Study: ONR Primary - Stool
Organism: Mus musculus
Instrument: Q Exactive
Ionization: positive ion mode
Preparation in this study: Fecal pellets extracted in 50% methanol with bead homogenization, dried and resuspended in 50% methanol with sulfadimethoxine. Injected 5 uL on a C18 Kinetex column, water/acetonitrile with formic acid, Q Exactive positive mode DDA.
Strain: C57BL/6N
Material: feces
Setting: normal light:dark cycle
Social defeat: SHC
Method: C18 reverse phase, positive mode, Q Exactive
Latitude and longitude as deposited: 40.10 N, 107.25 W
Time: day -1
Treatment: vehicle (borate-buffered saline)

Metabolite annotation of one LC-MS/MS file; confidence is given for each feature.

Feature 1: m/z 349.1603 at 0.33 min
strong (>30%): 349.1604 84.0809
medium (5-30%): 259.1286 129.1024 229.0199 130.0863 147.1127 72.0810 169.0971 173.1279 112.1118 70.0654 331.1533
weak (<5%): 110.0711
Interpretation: Ion formula probably C14H25N2O8+. Likely class: Carboxylic acids and derivatives. Confidence 0.55.
Peaks: m/z 349.1604 C14H25N2O8+ (precursor); m/z 259.1286 C11H19N2O5+; m/z 173.1279 C8H17N2O2+; m/z 169.0971 C8H13N2O2+; m/z 147.1127 C6H15N2O2+; m/z 130.0863 C6H12NO2+; m/z 129.1024 C6H13N2O+; m/z 112.1118 C7H14N+; m/z 84.0809 C5H10N+; m/z 72.0810 C4H10N+; m/z 70.0654 C4H8N+

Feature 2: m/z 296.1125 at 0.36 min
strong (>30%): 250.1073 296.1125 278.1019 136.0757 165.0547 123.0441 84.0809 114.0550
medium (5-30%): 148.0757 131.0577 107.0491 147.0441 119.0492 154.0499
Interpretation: Ion formula C14H18NO6+; adduct and structure open. Likely class: Carboxylic acids and derivatives. Confidence 0.99.
Peaks: m/z 296.1125 C14H18NO6+ (precursor); m/z 278.1019 C14H16NO5+; m/z 250.1073 C13H16NO4+; m/z 165.0547 C9H9O3+; m/z 154.0499 C7H8NO3+; m/z 148.0757 C9H10NO+; m/z 147.0441 C9H7O2+; m/z 136.0757 C8H10NO+; m/z 123.0441 C7H7O2+; m/z 119.0492 C8H7O+; m/z 114.0550 C5H8NO2+; m/z 107.0491 C7H7O+; m/z 84.0809 C5H10N+

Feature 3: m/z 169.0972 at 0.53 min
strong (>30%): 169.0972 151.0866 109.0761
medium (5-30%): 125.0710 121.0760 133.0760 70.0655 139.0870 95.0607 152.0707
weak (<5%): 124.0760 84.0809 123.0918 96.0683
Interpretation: Ion formula C8H13N2O2+; adduct and structure open. Confidence 0.99.
Peaks: m/z 169.0972 C8H13N2O2+ (precursor); m/z 152.0707 C8H10NO2+; m/z 151.0866 C8H11N2O+; m/z 139.0870 C7H11N2O+; m/z 133.0760 C8H9N2+; m/z 125.0710 C6H9N2O+; m/z 124.0760 C7H10NO+; m/z 123.0918 C7H11N2+; m/z 121.0760 C7H9N2+; m/z 109.0761 C6H9N2+; m/z 95.0607 C5H7N2+; m/z 84.0809 C5H10N+; m/z 70.0655 C4H8N+

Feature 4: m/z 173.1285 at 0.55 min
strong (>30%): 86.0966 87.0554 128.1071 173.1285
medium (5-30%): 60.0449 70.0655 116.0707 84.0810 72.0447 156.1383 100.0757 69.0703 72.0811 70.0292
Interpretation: Ion formula C8H17N2O2+; adduct and structure open. Likely class: Carboxylic acids and derivatives. Confidence 0.99.
Peaks: m/z 173.1285 C8H17N2O2+ (precursor); m/z 128.1071 C7H14NO+; m/z 116.0707 C5H10NO2+; m/z 100.0757 C5H10NO+; m/z 87.0554 C3H7N2O+; m/z 86.0966 C5H12N+; m/z 84.0810 C5H10N+; m/z 72.0811 C4H10N+; m/z 72.0447 C3H6NO+; m/z 70.0655 C4H8N+; m/z 70.0292 C3H4NO+; m/z 69.0703 C5H9+; m/z 60.0449 C2H6NO+

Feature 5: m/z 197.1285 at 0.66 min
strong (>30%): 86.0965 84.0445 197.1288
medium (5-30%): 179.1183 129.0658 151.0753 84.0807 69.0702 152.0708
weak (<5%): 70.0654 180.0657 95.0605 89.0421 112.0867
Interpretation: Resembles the [M+H]+ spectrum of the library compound (C=CC=CC(=O)NCCCCCN, m/z 183.1492); the precursor differs by +O -H2. So [M+H]+ of C10H16N2O2. The scaffold is a hypothesis.
Peaks: m/z 197.1288 C10H17N2O2+ (precursor); m/z 179.1183 C10H15N2O+; m/z 152.0708 C8H10NO2+; m/z 95.0605 C5H7N2+; m/z 86.0965 C5H12N+; m/z 84.0807 C5H10N+; m/z 84.0445 C4H6NO+

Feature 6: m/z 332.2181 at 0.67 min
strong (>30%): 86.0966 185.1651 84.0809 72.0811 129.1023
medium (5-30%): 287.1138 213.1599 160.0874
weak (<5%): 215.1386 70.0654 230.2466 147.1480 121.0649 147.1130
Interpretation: Likely formula C15H29N3O5 ([M+H]+, ion C15H30N3O5+). Confidence 0.94.
Structure candidates for C15H29N3O5 [M+H]+, most likely first: Leu-Val-Thr, CC(C)CC(N)C(=O)NC(C(=O)NC(C(=O)O)C(C)O)C(C)C: 0.08; Ile-Val-Thr, CCC(C)C(N)C(=O)NC(C(=O)NC(C(=O)O)C(C)O)C(C)C: 0.03; none of these: 0.89
Peaks: m/z 215.1386 C10H19N2O3+; m/z 213.1599 C11H21N2O2+; m/z 185.1651 C10H21N2O+; m/z 160.0874 C9H10N3+; m/z 129.1023 C6H13N2O+; m/z 86.0966 C5H12N+; m/z 84.0809 C5H10N+; m/z 72.0811 C4H10N+

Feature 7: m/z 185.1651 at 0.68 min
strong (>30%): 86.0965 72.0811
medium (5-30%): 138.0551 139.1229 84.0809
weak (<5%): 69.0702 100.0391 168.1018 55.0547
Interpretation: Ion formula C10H21N2O+; adduct and structure open. Likely class: Carboxylic acids and derivatives. Confidence 1.00.
Peaks: m/z 139.1229 C8H15N2+; m/z 86.0965 C5H12N+; m/z 84.0809 C5H10N+; m/z 72.0811 C4H10N+

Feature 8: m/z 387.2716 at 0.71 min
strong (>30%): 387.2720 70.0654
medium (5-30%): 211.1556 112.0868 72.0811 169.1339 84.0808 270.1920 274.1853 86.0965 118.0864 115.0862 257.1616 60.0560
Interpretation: Likely formula C17H34N6O4 ([M+H]+, ion C17H35N6O4+). Likely class: Polypeptides. Confidence 0.97.
Structure candidates for C17H34N6O4 [M+H]+, most likely first: Arg-Val-Ile, CCC(C)C(NC(=O)C(NC(=O)C(N)CCCN=C(N)N)C(C)C)C(=O)O: 0.18; Arg-Val-Leu, CC(C)CC(NC(=O)C(NC(=O)C(N)CCCN=C(N)N)C(C)C)C(=O)O: 0.05; none of these: 0.77
Peaks: m/z 387.2720 C17H35N6O4+ (precursor); m/z 270.1920 C12H24N5O2+; m/z 257.1616 C11H21N4O3+; m/z 211.1556 C10H19N4O+; m/z 169.1339 C9H17N2O+; m/z 118.0864 C5H12NO2+; m/z 115.0862 C5H11N2O+; m/z 112.0868 C5H10N3+; m/z 86.0965 C5H12N+; m/z 84.0808 C5H10N+; m/z 72.0811 C4H10N+; m/z 70.0654 C4H8N+

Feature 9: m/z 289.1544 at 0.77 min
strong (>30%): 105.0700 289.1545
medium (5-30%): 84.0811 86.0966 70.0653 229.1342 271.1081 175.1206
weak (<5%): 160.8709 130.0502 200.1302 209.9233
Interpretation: Ion formula probably C16H21N2O3+. Confidence 0.83.
Peaks: m/z 289.1545 C16H21N2O3+ (precursor); m/z 229.1342 C14H17N2O+; m/z 105.0700 C8H9+; m/z 86.0966 C5H12N+; m/z 84.0811 C5H10N+; m/z 70.0653 C4H8N+

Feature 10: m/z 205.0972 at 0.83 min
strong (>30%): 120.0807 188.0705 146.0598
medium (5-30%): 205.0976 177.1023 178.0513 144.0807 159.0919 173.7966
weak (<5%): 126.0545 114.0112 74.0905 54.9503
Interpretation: Ion formula C11H13N2O2+; adduct and structure open. Confidence 1.00.
Structure candidates for C11H12N2O2 [M+H]+, most likely first: O=C1CNC(=O)C(Cc2ccccc2)N1: 0.25; none of these: 0.75
Peaks: m/z 205.0976 C11H13N2O2+ (precursor); m/z 188.0705 C11H10NO2+; m/z 177.1023 C10H13N2O+; m/z 159.0919 C10H11N2+; m/z 146.0598 C9H8NO+; m/z 144.0807 C10H10N+; m/z 126.0545 C6H8NO2+; m/z 120.0807 C8H10N+

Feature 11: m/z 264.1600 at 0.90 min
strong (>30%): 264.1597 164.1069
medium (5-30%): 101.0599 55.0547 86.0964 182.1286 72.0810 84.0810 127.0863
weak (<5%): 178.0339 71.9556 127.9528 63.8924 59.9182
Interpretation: Ion formula C15H22NO3+; adduct and structure open. Confidence 1.00.
Peaks: m/z 264.1597 C15H22NO3+ (precursor); m/z 164.1069 C10H14NO+; m/z 101.0599 C5H9O2+; m/z 86.0964 C5H12N+; m/z 84.0810 C5H10N+; m/z 72.0810 C4H10N+; m/z 55.0547 C4H7+

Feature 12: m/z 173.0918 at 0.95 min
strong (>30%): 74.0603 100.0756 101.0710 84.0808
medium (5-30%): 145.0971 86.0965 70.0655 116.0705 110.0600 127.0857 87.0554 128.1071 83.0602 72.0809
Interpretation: Ion formula C7H13N2O3+; adduct and structure open. Confidence 1.00.
Peaks: m/z 145.0971 C6H13N2O2+; m/z 127.0857 C6H11N2O+; m/z 116.0705 C5H10NO2+; m/z 110.0600 C6H8NO+; m/z 101.0710 C4H9N2O+; m/z 100.0756 C5H10NO+; m/z 87.0554 C3H7N2O+; m/z 86.0965 C5H12N+; m/z 84.0808 C5H10N+; m/z 83.0602 C4H7N2+; m/z 74.0603 C3H8NO+; m/z 72.0809 C4H10N+; m/z 70.0655 C4H8N+

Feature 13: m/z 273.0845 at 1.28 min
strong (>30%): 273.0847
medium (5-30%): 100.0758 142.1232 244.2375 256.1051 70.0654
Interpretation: Ion formula C12H14N2NaO4+; adduct and structure open. This ion alone may not settle the call. Confidence 0.93.
Peaks: m/z 273.0847 C12H14N2NaO4+ (precursor); m/z 100.0758 C5H10NO+; m/z 70.0654 C4H8N+

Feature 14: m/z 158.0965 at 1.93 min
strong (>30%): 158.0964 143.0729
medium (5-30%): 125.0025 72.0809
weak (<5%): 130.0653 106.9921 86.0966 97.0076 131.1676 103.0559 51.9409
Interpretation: Ion formula C11H12N+; adduct and structure open. May be an in-source fragment. Confidence 0.95.
Peaks: m/z 158.0964 C11H12N+ (precursor); m/z 143.0729 C10H9N+•; m/z 130.0653 C9H8N+

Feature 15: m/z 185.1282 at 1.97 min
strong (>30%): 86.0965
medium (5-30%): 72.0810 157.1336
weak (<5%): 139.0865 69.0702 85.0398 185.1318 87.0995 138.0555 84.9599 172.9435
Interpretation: Ion formula C9H17N2O2+; adduct and structure open. Likely class: Carboxylic acids and derivatives. Confidence 1.00.
Peaks: m/z 157.1336 C8H17N2O+; m/z 139.0865 C7H11N2O+; m/z 86.0965 C5H12N+; m/z 72.0810 C4H10N+; m/z 69.0702 C5H9+

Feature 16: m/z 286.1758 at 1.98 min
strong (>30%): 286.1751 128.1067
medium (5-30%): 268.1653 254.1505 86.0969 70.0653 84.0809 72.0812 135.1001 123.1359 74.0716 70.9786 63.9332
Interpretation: Ion formula C13H24N3O4+; adduct and structure open. Confidence 0.98.
Peaks: m/z 286.1751 C13H24N3O4+ (precursor); m/z 268.1653 C13H22N3O3+; m/z 254.1505 C12H20N3O3+; m/z 128.1067 C7H14NO+; m/z 86.0969 C5H12N+; m/z 84.0809 C5H10N+; m/z 72.0812 C4H10N+; m/z 70.0653 C4H8N+

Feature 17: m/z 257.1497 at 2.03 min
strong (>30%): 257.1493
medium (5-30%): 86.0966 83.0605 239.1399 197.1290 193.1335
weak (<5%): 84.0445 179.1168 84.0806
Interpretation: Ion formula probably C12H21N2O4+. Likely class: Carboxylic acids and derivatives. Confidence 0.71.
Peaks: m/z 257.1493 C12H21N2O4+ (precursor); m/z 239.1399 C12H19N2O3+; m/z 197.1290 C10H17N2O2+; m/z 193.1335 C11H17N2O+; m/z 86.0966 C5H12N+; m/z 84.0806 C5H10N+; m/z 84.0445 C4H6NO+; m/z 83.0605 C4H7N2+

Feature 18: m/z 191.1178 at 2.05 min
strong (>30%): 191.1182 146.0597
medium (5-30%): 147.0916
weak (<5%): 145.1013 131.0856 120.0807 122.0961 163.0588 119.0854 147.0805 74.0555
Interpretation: Ion formula C11H15N2O+; adduct and structure open. Confidence 0.97.
Peaks: m/z 191.1182 C11H15N2O+ (precursor); m/z 147.0916 C9H11N2+; m/z 147.0805 C10H11O+; m/z 146.0597 C9H8NO+; m/z 131.0856 C10H11+; m/z 122.0961 C8H12N+; m/z 120.0807 C8H10N+; m/z 119.0854 C9H11+

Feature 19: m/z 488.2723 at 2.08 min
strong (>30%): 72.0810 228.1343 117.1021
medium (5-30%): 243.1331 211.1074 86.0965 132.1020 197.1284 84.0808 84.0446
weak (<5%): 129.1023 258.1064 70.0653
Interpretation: Ion formula C21H38N5O8+; adduct and structure open. Confidence 0.94.
Peaks: m/z 243.1331 C11H19N2O4+; m/z 228.1343 C10H18N3O3+; m/z 211.1074 C10H15N2O3+; m/z 197.1284 C10H17N2O2+; m/z 132.1020 C6H14NO2+; m/z 117.1021 C5H13N2O+; m/z 86.0965 C5H12N+; m/z 84.0808 C5H10N+; m/z 84.0446 C4H6NO+; m/z 72.0810 C4H10N+

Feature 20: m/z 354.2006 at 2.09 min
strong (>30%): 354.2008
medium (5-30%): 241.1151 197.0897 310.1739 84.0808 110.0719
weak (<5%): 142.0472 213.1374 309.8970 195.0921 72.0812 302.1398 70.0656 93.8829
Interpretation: Likely formula C15H29N3O5 ([M+Na]+, ion C15H29N3NaO5+). Confidence 0.96.
Peaks: m/z 354.2008 C15H29N3NaO5+ (precursor); m/z 310.1739 C13H25N3NaO4+; m/z 241.1151 C9H18N2NaO4+; m/z 197.0897 C7H14N2NaO3+; m/z 142.0472 C4H9NNaO3+; m/z 110.0719 C5H8N3+; m/z 84.0808 C5H10N+; m/z 72.0812 C4H10N+; m/z 70.0656 C4H8N+

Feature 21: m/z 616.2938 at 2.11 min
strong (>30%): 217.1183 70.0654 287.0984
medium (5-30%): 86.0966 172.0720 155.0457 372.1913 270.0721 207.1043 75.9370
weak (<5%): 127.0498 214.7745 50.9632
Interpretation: Likely formula C25H41N7O11 ([M+H]+, ion C25H42N7O11+). Likely class: Peptidomimetics. Confidence 0.92.
Peaks: m/z 372.1913 C20H26N3O4+; m/z 270.0721 C10H12N3O6+; m/z 217.1183 C9H17N2O4+; m/z 172.0720 C6H10N3O3+; m/z 155.0457 C6H7N2O3+; m/z 127.0498 C5H7N2O2+; m/z 86.0966 C5H12N+; m/z 70.0654 C4H8N+

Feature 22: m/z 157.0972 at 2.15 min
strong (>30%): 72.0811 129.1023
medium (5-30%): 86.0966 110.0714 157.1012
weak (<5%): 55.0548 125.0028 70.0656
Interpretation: Ion formula C7H13N2O2+; adduct and structure open. Confidence 1.00.
Peaks: m/z 129.1023 C6H13N2O+; m/z 86.0966 C5H12N+; m/z 72.0811 C4H10N+

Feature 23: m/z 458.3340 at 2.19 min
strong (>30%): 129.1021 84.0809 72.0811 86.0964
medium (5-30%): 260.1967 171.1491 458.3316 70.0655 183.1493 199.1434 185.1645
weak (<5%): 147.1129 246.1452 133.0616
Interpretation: Likely formula C22H43N5O5 ([M+H]+, ion C22H44N5O5+). Confidence 0.99.
Peaks: m/z 458.3316 C22H44N5O5+ (precursor); m/z 260.1967 C12H26N3O3+; m/z 246.1452 C10H20N3O4+; m/z 199.1434 C10H19N2O2+; m/z 185.1645 C10H21N2O+; m/z 183.1493 C10H19N2O+; m/z 171.1491 C9H19N2O+; m/z 147.1129 C6H15N2O2+; m/z 129.1021 C6H13N2O+; m/z 86.0964 C5H12N+; m/z 84.0809 C5H10N+; m/z 72.0811 C4H10N+; m/z 70.0655 C4H8N+

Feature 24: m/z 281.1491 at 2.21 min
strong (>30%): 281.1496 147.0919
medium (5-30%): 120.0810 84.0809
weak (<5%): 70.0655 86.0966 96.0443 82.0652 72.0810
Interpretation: Ion formula C14H21N2O4+; adduct and structure open. Confidence 0.95.
Peaks: m/z 281.1496 C14H21N2O4+ (precursor); m/z 147.0919 C9H11N2+; m/z 120.0810 C8H10N+; m/z 96.0443 C5H6NO+; m/z 86.0966 C5H12N+; m/z 84.0809 C5H10N+; m/z 82.0652 C5H8N+; m/z 72.0810 C4H10N+; m/z 70.0655 C4H8N+

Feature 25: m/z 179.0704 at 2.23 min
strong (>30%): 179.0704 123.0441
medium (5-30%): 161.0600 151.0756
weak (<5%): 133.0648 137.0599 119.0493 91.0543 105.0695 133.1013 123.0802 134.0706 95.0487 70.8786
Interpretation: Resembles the [M+H]+ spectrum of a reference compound (O=C1CCc2ccc(O)cc2O1, m/z 165.0546); the precursor differs by +CH2. Formula C10H10O3, [M+H]+. The formula is firmer than the structure.
Peaks: m/z 179.0704 C10H11O3+ (precursor); m/z 161.0600 C10H9O2+; m/z 151.0756 C9H11O2+; m/z 137.0599 C8H9O2+; m/z 133.0648 C9H9O+; m/z 123.0441 C7H7O2+; m/z 119.0493 C8H7O+; m/z 105.0695 C8H9+; m/z 95.0487 C6H7O+

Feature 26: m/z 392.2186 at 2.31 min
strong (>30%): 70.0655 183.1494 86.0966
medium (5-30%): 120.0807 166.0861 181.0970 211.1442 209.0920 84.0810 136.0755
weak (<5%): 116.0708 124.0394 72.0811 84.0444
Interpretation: Likely formula C20H29N3O5 ([M+H]+, ion C20H30N3O5+). Confidence 0.98.
Structure candidates for C20H29N3O5 [M+H]+, most likely first: Pro-Ile-Tyr, CCC(C)C(NC(=O)C1CCCN1)C(=O)NC(Cc1ccc(O)cc1)C(=O)O: 0.07; Pro-Leu-Tyr, CC(C)CC(NC(=O)C1CCCN1)C(=O)NC(Cc1ccc(O)cc1)C(=O)O: 0.07; none of these: 0.86
Peaks: m/z 211.1442 C11H19N2O2+; m/z 209.0920 C10H13N2O3+; m/z 183.1494 C10H19N2O+; m/z 181.0970 C9H13N2O2+; m/z 166.0861 C9H12NO2+; m/z 136.0755 C8H10NO+; m/z 120.0807 C8H10N+; m/z 86.0966 C5H12N+; m/z 84.0810 C5H10N+; m/z 70.0655 C4H8N+

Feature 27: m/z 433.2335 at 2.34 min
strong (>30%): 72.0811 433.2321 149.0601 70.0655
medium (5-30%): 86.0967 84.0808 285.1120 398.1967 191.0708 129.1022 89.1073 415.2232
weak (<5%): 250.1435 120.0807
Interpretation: Ion formula C23H33N2O6+; adduct and structure open. Confidence 0.99.
Peaks: m/z 433.2321 C23H33N2O6+ (precursor); m/z 415.2232 C23H31N2O5+; m/z 398.1967 C23H28NO5+; m/z 285.1120 C17H17O4+; m/z 250.1435 C14H20NO3+; m/z 191.0708 C11H11O3+; m/z 149.0601 C9H9O2+; m/z 129.1022 C6H13N2O+; m/z 120.0807 C8H10N+; m/z 89.1073 C4H13N2+; m/z 86.0967 C5H12N+; m/z 84.0808 C5H10N+; m/z 72.0811 C4H10N+; m/z 70.0655 C4H8N+

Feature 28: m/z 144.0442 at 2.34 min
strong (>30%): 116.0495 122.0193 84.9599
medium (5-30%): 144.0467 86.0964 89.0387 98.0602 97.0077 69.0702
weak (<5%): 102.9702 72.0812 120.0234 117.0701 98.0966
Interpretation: Ion formula C9H6NO+; adduct and structure open. Confidence 0.91.
Peaks: m/z 116.0495 C8H6N+; m/z 89.0387 C7H5+

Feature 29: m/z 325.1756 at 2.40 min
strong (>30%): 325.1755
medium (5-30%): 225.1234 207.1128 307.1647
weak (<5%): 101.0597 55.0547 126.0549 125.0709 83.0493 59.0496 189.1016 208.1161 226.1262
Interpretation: Ion formula probably C16H25N2O5+. Confidence 0.80.
Peaks: m/z 325.1755 C16H25N2O5+ (precursor); m/z 307.1647 C16H23N2O4+; m/z 225.1234 C11H17N2O3+; m/z 207.1128 C11H15N2O2+; m/z 189.1016 C11H13N2O+; m/z 126.0549 C6H8NO2+; m/z 125.0709 C6H9N2O+; m/z 101.0597 C5H9O2+; m/z 83.0493 C5H7O+; m/z 59.0496 C3H7O+; m/z 55.0547 C4H7+

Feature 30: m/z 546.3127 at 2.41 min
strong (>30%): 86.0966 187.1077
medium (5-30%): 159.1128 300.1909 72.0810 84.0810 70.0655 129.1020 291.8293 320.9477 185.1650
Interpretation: Likely formula C24H43N5O9 ([M+H]+, ion C24H44N5O9+). Likely class: Carboxylic acids and derivatives. Confidence 0.94.
Peaks: m/z 300.1909 C14H26N3O4+; m/z 187.1077 C8H15N2O3+; m/z 185.1650 C10H21N2O+; m/z 159.1128 C7H15N2O2+; m/z 129.1020 C6H13N2O+; m/z 86.0966 C5H12N+; m/z 84.0810 C5H10N+; m/z 72.0810 C4H10N+; m/z 70.0655 C4H8N+

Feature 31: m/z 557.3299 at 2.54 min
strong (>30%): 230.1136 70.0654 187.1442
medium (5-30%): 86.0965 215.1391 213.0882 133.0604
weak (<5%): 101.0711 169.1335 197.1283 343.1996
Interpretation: Ion formula C25H45N6O8+; adduct and structure open. Confidence 0.95.
Peaks: m/z 230.1136 C9H16N3O4+; m/z 215.1391 C10H19N2O3+; m/z 213.0882 C10H9N6+; m/z 187.1442 C9H19N2O2+; m/z 133.0604 C4H9N2O3+; m/z 86.0965 C5H12N+; m/z 70.0654 C4H8N+

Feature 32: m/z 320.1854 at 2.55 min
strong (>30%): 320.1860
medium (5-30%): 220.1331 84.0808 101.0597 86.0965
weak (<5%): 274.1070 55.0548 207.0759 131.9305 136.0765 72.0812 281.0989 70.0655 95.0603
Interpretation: Ion formula C18H26NO4+; adduct and structure open. Confidence 0.98.
Peaks: m/z 320.1860 C18H26NO4+ (precursor); m/z 220.1331 C13H18NO2+; m/z 136.0765 C8H10NO+; m/z 101.0597 C5H9O2+; m/z 86.0965 C5H12N+; m/z 84.0808 C5H10N+; m/z 72.0812 C4H10N+; m/z 70.0655 C4H8N+; m/z 55.0548 C4H7+

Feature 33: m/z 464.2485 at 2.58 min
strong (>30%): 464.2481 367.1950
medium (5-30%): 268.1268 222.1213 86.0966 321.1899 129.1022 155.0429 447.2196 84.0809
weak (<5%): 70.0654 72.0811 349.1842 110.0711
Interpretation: Likely formula C20H35N5O6 ([M+Na]+, ion C20H35N5NaO6+). Confidence 0.98.
Peaks: m/z 464.2481 C20H35N5NaO6+ (precursor); m/z 447.2196 C20H32N4NaO6+; m/z 367.1950 C15H28N4NaO5+; m/z 349.1842 C15H26N4NaO4+; m/z 321.1899 C14H26N4NaO3+; m/z 268.1268 C10H19N3NaO4+; m/z 222.1213 C9H17N3NaO2+; m/z 155.0429 C4H8N2NaO3+; m/z 129.1022 C6H13N2O+; m/z 110.0711 C5H8N3+; m/z 86.0966 C5H12N+; m/z 84.0809 C5H10N+; m/z 72.0811 C4H10N+; m/z 70.0654 C4H8N+
